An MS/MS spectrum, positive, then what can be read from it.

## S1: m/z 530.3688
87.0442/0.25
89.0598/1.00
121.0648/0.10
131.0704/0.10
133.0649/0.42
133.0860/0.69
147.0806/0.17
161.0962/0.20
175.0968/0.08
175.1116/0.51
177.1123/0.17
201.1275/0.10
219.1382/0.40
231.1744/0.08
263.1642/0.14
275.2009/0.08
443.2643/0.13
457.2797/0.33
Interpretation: Ion C28H52NO8+, likely [M+NH4]+ of C28H48O8; structure open. (p = 0.99). tR 618 s.
Peak assignments: m/z 87.0442 C4H7O2+; m/z 121.0648 C8H9O+; m/z 131.0704 C6H11O3+; m/z 133.0649 C9H9O+; m/z 147.0806 C10H11O+; m/z 161.0962 C11H13O+; m/z 175.0968 C8H15O4+; m/z 175.1116 C12H15O+; m/z 201.1275 C14H17O+; m/z 219.1382 C14H19O2+; m/z 231.1744 C16H23O+; m/z 263.1642 C16H23O3+; m/z 275.2009 C18H27O2+; m/z 443.2643 C23H39O8+ (C5H13N lost); m/z 457.2797 C24H41O8+ (C4H11N lost)

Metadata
Source given for the study: environmental samples
Mass spectrometer: Q Exactive
Study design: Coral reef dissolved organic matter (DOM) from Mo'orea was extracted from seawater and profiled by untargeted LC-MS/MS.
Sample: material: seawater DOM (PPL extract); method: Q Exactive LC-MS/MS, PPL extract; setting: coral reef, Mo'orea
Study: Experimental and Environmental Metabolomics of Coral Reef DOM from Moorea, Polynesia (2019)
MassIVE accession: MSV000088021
